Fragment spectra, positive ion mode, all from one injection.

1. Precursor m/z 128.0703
55.0547 505 C4H7+
59.9183 186
59.9211 156
82.0653 999 C5H8N+
98.9543 183
128.0714 496 precursor
Best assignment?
Ion formula C6H10NO2+; adduct and structure open. RT 1318 s. Collision energy 53.
Possible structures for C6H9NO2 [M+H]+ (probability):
- 24% 2,3,4,5-tetrahydropyridine-2-carboxylic acid, O=C(O)C1CCCC=N1
- 11% 4-Methylene-proline, C=C1CNC(C(=O)O)C1
- 10% 4-methyl-2-pyrroline-5-carboxylic acid, CC1C=CNC1C(=O)O
- 55% not listed

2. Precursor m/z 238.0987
89.0388 114 C7H5+
115.0546 81 C9H7+
116.0623 68
125.0157 999 C7H6Cl+ chlorobenzyl
128.0623 101 C10H8+•
129.0702 67 C10H9+
179.0626 77
207.0575 58
220.0894 75
238.0999 196 precursor
Annotation?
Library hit: Ketamine; C13H16ClNO; [M+H]+; CNC1(c2ccccc2Cl)CCCCC1=O. Belongs to Benzenoids > Benzene and substituted derivatives. RT 1291 s. Collision energy 53.

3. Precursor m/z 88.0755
70.0655 357 C4H8N+
71.0130 315
88.0760 999 precursor
Annotation?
C4H10NO+; most likely C4H9NO as [M+H]+. No structure assigned. RT 1318 s. Collision energy 53.
Possible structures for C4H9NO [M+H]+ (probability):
- 17% 2-(1-Aziridinyl)ethanol, OCCN1CC1
- 6% pyrrolidin-3-ol, OC1CCNC1
- 6% Morpholine, C1COCCN1
- 4% 3-aminobutan-2-one, CC(=O)C(C)N
- 67% not listed

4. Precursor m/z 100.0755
54.0356 124
56.0575 122
58.0292 447 C2H4NO+
59.0325 279
60.0448 999 C2H6NO+
61.0287 209
61.0399 214
65.8938 128
What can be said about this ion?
Ion formula C5H10NO+; adduct and structure open. RT 1282 s. Collision energy 53.

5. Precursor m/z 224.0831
56.9426 220
72.9374 266
89.0387 92 C7H5+
113.9639 205
116.0626 83
125.0155 999 C7H6Cl+
131.9750 112
179.0624 75 C11H12Cl+
207.0572 166 C12H12ClO+
224.0843 85 precursor
What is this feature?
Ion formula C12H15ClNO+; adduct and structure open. RT 1284 s. Collision energy 53.

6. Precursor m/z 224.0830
56.9427 296
72.9374 313
89.0388 94 C7H5+
113.9640 154
115.0546 81 C9H7+
125.0157 999 C7H6Cl+
128.0624 80
131.9745 98
179.0631 85 C11H12Cl+
207.0579 178 C12H12ClO+
Identity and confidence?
Ion formula C12H15ClNO+; adduct and structure open. RT 1308 s. Collision energy 53.

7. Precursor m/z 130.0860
50.0095 222
57.0704 999 C4H9+
70.0656 559 C4H8N+
74.0968 426 C4H12N+
84.0811 976 C5H10N+
99.8639 247
Best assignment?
C6H12NO2+; most likely C6H11NO2 as [M+H]+. No structure assigned. RT 1308 s. Collision energy 53.
Possible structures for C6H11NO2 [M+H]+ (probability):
- 4% 2-iminohexanoic acid, CCCCC(=N)C(=O)O
- 4% 2-imino-3-methylpentanoic acid, CCC(C)C(=N)C(=O)O
- 3% Pipecolic acid, O=C(O)C1CCCCN1
- 89% not listed

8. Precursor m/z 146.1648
58.0655 70 C3H8N+
62.9296 61
64.9276 193
72.0810 999 C4H10N+ from *CCCCN
84.0810 194
112.1123 140
123.9646 100
129.1389 55
146.1654 74 precursor
What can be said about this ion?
Neutral formula C7H19N3 ([M+H]+); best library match spermidine, SMILES NCCCCNCCCN. Compound class: Organonitrogen compounds. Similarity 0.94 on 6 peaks. RT 1275 s. Collision energy 53.

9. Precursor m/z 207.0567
89.0388 95 C7H5+
95.0496 97 C6H7O+
102.0466 80
116.0626 79
125.0157 999 C7H6Cl+
129.0699 81 C10H9+
138.9946 95 C7H4ClO+
153.0711 102 C12H9+
165.0105 123 C9H6ClO+
207.0576 178 precursor
What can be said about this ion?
Ion formula C12H12ClO+; adduct and structure open. RT 1321 s. Collision energy 53.
Possible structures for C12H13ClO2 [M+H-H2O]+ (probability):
- 15% 2-(2-chlorophenyl)-2-hydroxycyclohexan-1-one, O=C1CCCCC1(O)c1ccccc1Cl
- 85% not listed

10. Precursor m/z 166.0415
51.0721 46
89.0388 330 C7H5+
90.0468 124 C7H6+•
98.9999 231 C5H4Cl+
120.0811 61
125.0156 999 C7H6Cl+
Which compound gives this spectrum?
Ion formula C9H9ClN+; adduct and structure open. Likely class: Benzene and substituted derivatives. RT 1265 s. Collision energy 53.

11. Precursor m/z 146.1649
58.0656 82 C3H8N+
62.9295 122
64.9276 240
71.0912 45
72.0810 999 C4H10N+ from *CCCCN
84.0810 224
101.1389 51
112.1125 155
123.9648 85
Best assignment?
[M+H]+, C7H19N3, NCCCCNCCCN, spermidine [level 2]. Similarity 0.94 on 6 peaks. RT 1321 s. Collision energy 53.

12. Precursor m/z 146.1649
58.0655 145 C3H8N+
62.9293 135
64.9277 333
72.0810 999 C4H10N+ from *CCCCN
82.0652 70
84.0811 325
112.1121 194
113.1271 75
129.1396 101
146.1654 84 precursor
What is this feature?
Putatively spermidine (C7H19N3, [M+H]+): NCCCCNCCCN No standard was run, so an isomer is possible. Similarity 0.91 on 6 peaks. RT 1298 s. Collision energy 53.

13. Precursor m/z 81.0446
53.9979 125
54.0344 999 C3H4N+
54.9405 44
81.0450 340 precursor
Annotation?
C4H5N2+; most likely C4H4N2 as [M+H]+. No structure assigned. RT 1318 s. Collision energy 53.
Possible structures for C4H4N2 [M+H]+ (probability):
- 37% Pyrimidine, c1cncnc1
- 27% Pyrazine, c1cnccn1
- 10% Pyridazine, c1ccnnc1
- 26% not listed

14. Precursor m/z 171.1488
55.0547 402 C4H7+
57.0700 111 C4H9+
72.0446 999 C3H6NO+
75.9522 96
83.0857 103 C6H11+
89.0712 151 C3H9N2O+
101.9378 108
171.1501 345 precursor
Which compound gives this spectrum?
C9H19N2O+; most likely C9H18N2O as [M+H]+. No structure assigned. RT 1331 s. Collision energy 53.
Possible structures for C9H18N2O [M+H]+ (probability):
- 39% 3-Cyclohexyl-1,1-dimethylurea, CN(C)C(=O)NC1CCCCC1
- 61% not listed

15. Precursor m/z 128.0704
53.0555 154
55.0547 550 C4H7+
58.0291 198 C2H4NO+
82.0653 999 C5H8N+
88.9661 136
128.0710 444 precursor
What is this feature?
Ion formula C6H10NO2+; adduct and structure open. RT 1295 s. Collision energy 53.
Possible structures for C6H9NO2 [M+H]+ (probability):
- 25% 2,3,4,5-tetrahydropyridine-2-carboxylic acid, O=C(O)C1CCCC=N1
- 12% 4-Methylene-proline, C=C1CNC(C(=O)O)C1
- 5% Baikiain, O=C(O)C1CC=CCN1
- 58% not listed

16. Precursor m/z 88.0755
58.0655 13
70.0654 352 C4H8N+
71.0130 260
72.0809 31
88.0760 999 precursor
Identity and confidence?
C4H10NO+; most likely C4H9NO as [M+H]+. No structure assigned. RT 1294 s. Collision energy 53.
Possible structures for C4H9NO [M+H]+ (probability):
- 17% 2-(1-Aziridinyl)ethanol, OCCN1CC1
- 6% pyrrolidin-3-ol, OC1CCNC1
- 6% Morpholine, C1COCCN1
- 4% 3-aminobutan-2-one, CC(=O)C(C)N
- 67% not listed

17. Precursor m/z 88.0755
68.0499 23
70.0654 435 C4H8N+
71.0130 276
88.0759 999 precursor
Identity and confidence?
C4H10NO+; most likely C4H9NO as [M+H]+. No structure assigned. RT 1271 s. Collision energy 53.
Possible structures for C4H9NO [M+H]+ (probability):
- 17% 2-(1-Aziridinyl)ethanol, OCCN1CC1
- 6% pyrrolidin-3-ol, OC1CCNC1
- 6% Morpholine, C1COCCN1
- 4% 3-aminobutan-2-one, CC(=O)C(C)N
- 67% not listed

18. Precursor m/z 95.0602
52.0610 24
54.0343 999 C3H4N+
55.0420 23
95.0608 72 precursor
What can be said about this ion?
Ion formula C5H7N2+; adduct and structure open. RT 1274 s. Collision energy 53.

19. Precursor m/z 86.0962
56.0498 160 C3H6N+
58.0657 128 C3H8N+
69.0701 144 C5H9+
70.0139 113
70.0472 120
71.0732 579
86.0967 999 precursor
Annotation?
Ion formula C5H12N+; adduct and structure open. RT 1265 s. Collision energy 53.

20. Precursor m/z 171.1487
55.0547 642 C4H7+
57.9164 116
72.0446 999 C3H6NO+
89.0711 242 C3H9N2O+
171.1498 341 precursor
What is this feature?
C9H19N2O+; most likely C9H18N2O as [M+H]+. No structure assigned. RT 1285 s. Collision energy 53.
Possible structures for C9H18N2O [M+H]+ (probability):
- 33% 3-Cyclohexyl-1,1-dimethylurea, CN(C)C(=O)NC1CCCCC1
- 5% N,N,4,4,6-pentamethyl-5,6-dihydro-1,3-oxazin-2-amine, CC1CC(C)(C)N=C(N(C)C)O1
- 62% not listed

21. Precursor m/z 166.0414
51.0713 41
52.9842 36
54.0451 35
63.0236 41 C5H3+
89.0388 331 C7H5+
90.0466 123 C7H6+•
98.9997 167 C5H4Cl+
117.0506 44
120.0811 118
125.0155 999 C7H6Cl+
What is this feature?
Ion formula C9H9ClN+; adduct and structure open. Likely class: Benzene and substituted derivatives. RT 1311 s. Collision energy 53.

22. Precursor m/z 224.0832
56.9427 342
72.9374 310
89.0389 131 C7H5+
113.9639 178
125.0156 999 C7H6Cl+
128.0628 86
131.9746 83
159.9698 86
207.0581 215 C12H12ClO+
224.0839 87 precursor
Best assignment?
Ion formula C12H15ClNO+; adduct and structure open. Likely class: Benzene and substituted derivatives. RT 1261 s. Collision energy 53.

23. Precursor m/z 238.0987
89.0388 95 C7H5+
115.0546 79 C9H7+
116.0624 74
125.0156 999 C7H6Cl+ chlorobenzyl
128.0623 104 C10H8+•
129.0701 72 C10H9+
163.0314 73 C10H8Cl+
179.0626 78
220.0894 74
238.0998 186 precursor
Best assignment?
[M+H]+, C13H16ClNO, CNC1(c2ccccc2Cl)CCCCC1=O, Ketamine [level 2]. RT 1314 s. Collision energy 53.

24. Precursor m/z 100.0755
58.0292 709 C2H4NO+
59.0326 566
60.0448 999 C2H6NO+
60.0559 254
61.0288 213
70.0374 273
89.0774 233
Which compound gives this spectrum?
Ion formula C5H10NO+; adduct and structure open. RT 1259 s. Collision energy 53.

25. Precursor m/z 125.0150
84.0446 355
89.0393 374 C7H5+
98.9994 327 C5H4Cl+
113.0436 281
125.0158 999 precursor
Best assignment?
Ion formula C7H6Cl+; adduct and structure open. May be an in-source fragment. RT 1305 s. Collision energy 53.

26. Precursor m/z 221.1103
71.9905 359 C2H2NS+
81.9064 151
90.0374 301 C3H8NS+
105.0705 211 C8H9+
137.1452 157
141.8633 155
221.1120 999 precursor
What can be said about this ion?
Xylazine, Cc1cccc(C)c1NC1=NCCCS1 or a close isomer (C12H16N2S, [M+H]+). Likely class: Benzene and substituted derivatives. RT 1265 s. Collision energy 53.
Possible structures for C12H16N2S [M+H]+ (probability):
- 44% Xylazine, Cc1cccc(C)c1NC1=NCCCS1
- 56% not listed

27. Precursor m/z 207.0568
89.0388 139 C7H5+
91.9497 106
95.0495 128 C6H7O+
115.0545 117 C9H7+
116.0625 149 C9H8+•
120.0808 82
125.0156 999 C7H6Cl+
129.0699 118 C10H9+
165.0107 85 C9H6ClO+
207.0577 248 precursor
Which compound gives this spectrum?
Ion formula C12H12ClO+; adduct and structure open. RT 1298 s. Collision energy 53.

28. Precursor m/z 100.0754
58.0292 440 C2H4NO+
59.0325 506
60.0448 999 C2H6NO+
60.0560 306
90.0602 192
What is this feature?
Ion formula C5H10NO+; adduct and structure open. RT 1305 s. Collision energy 53.

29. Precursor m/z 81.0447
53.0391 41
53.9482 47
53.9979 95
54.0343 999 C3H4N+
81.0450 389 precursor
Annotation?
C4H5N2+; most likely C4H4N2 as [M+H]+. No structure assigned. RT 1294 s. Collision energy 53.
Possible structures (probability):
- 18% Pyrimidine, c1cncnc1 as [M+H]+
- 7% 1H-imidazol-5-ylmethanol, OCc1cnc[nH]1 as [M+H-H2O]+
- 3% Pyrazine, c1cnccn1 as [M+H]+
- 72% not listed

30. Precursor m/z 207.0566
89.0387 124 C7H5+
95.0492 139 C6H7O+
115.0547 162 C9H7+
116.0629 144 C9H8+•
125.0156 999 C7H6Cl+
128.0621 155 C10H8+•
129.0711 109 C10H9+
165.0106 155 C9H6ClO+
179.0630 104 C11H12Cl+
207.0577 273 precursor
Which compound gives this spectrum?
Ion formula C12H12ClO+; adduct and structure open. RT 1275 s. Collision energy 53.
Possible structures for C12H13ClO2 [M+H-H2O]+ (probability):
- 15% 2-(2-chlorophenyl)-2-hydroxycyclohexan-1-one, O=C1CCCCC1(O)c1ccccc1Cl
- 85% not listed

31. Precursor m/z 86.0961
56.0500 272 C3H6N+
58.0656 380 C3H8N+
69.0703 135 C5H9+
71.0732 500
86.0965 999 precursor
Best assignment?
Ion formula C5H12N+; adduct and structure open. Likely class: Organonitrogen compounds. RT 1312 s. Collision energy 53.

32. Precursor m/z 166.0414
89.0388 257 C7H5+
90.0465 130 C7H6+•
91.9497 72
98.9998 145 C5H4Cl+
103.0545 81 C8H7+
103.9185 46
120.0813 103
125.0157 999 C7H6Cl+
Which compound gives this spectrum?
Ion formula C9H9ClN+; adduct and structure open. Likely class: Benzene and substituted derivatives. RT 1288 s. Collision energy 53.

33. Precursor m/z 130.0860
57.0704 843 C4H9+
70.0654 444 C4H8N+
74.0967 666 C4H12N+
84.0810 999 C5H10N+
130.0876 288 precursor
What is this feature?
C6H12NO2+; most likely C6H11NO2 as [M+H]+. No structure assigned. RT 1262 s. Collision energy 53.
Possible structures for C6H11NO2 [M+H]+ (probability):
- 4% 2-iminohexanoic acid, CCCCC(=N)C(=O)O
- 4% 2-imino-3-methylpentanoic acid, CCC(C)C(=N)C(=O)O
- 3% Pipecolic acid, O=C(O)C1CCCCN1
- 89% not listed

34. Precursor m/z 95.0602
54.0343 999 C3H4N+
55.0424 43
57.9821 33
58.9545 28
59.9687 30
95.0612 52 precursor
What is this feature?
Ion formula C5H7N2+; adduct and structure open. RT 1321 s. Collision energy 53.

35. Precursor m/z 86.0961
56.0498 156 C3H6N+
57.0477 114
58.0656 235 C3H8N+
62.0601 114
71.0733 646
86.0967 999 precursor
Best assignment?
Ion formula C5H12N+; adduct and structure open. Likely class: Organonitrogen compounds. RT 1288 s. Collision energy 53.

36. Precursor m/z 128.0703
55.0546 666 C4H7+
58.0293 187 C2H4NO+
82.0654 999 C5H8N+
128.0709 601 precursor
What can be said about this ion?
Ion formula C6H10NO2+; adduct and structure open. RT 1272 s. Collision energy 53.
Possible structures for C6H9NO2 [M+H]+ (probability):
- 13% 2,3,4,5-tetrahydropyridine-2-carboxylic acid, O=C(O)C1CCCC=N1
- 7% 4-Methylene-proline, C=C1CNC(C(=O)O)C1
- 6% 3-azabicyclo[3.1.0]hexane-2-carboxylic acid, O=C(O)C1NCC2CC21
- 74% not listed

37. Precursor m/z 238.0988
89.0388 91 C7H5+
115.0545 71 C9H7+
116.0623 70
125.0156 999 C7H6Cl+ chlorobenzyl
128.0623 102 C10H8+•
129.0701 63 C10H9+
163.0313 56 C10H8Cl+
179.0625 74
220.0893 73
238.0997 176 precursor
What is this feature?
[M+H]+ of Ketamine (C13H16ClNO); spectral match. c1cccc(Cl)c1C1(NC)CCCCC1=O A positional isomer or stereoisomer could give the same spectrum. RT 1268 s. Collision energy 53.

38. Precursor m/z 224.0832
56.9427 308
72.9374 272
89.0388 107 C7H5+
113.9640 140
115.0547 109 C9H7+
125.0157 999 C7H6Cl+
128.0625 108 C10H8+•
131.9745 143
179.0631 100 C11H12Cl+
207.0579 158 C12H12ClO+
Which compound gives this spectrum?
Ion formula C12H15ClNO+; adduct and structure open. Likely class: Benzene and substituted derivatives. RT 1331 s. Collision energy 53.

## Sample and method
Organism: Rattus norvegicus
Acquired on: Thermo Q Exactive Orbitrap
Health: control (group housed)
Time: 3 weeks treatment
Material: serum
Treatment: vehicle (saline)
Sample: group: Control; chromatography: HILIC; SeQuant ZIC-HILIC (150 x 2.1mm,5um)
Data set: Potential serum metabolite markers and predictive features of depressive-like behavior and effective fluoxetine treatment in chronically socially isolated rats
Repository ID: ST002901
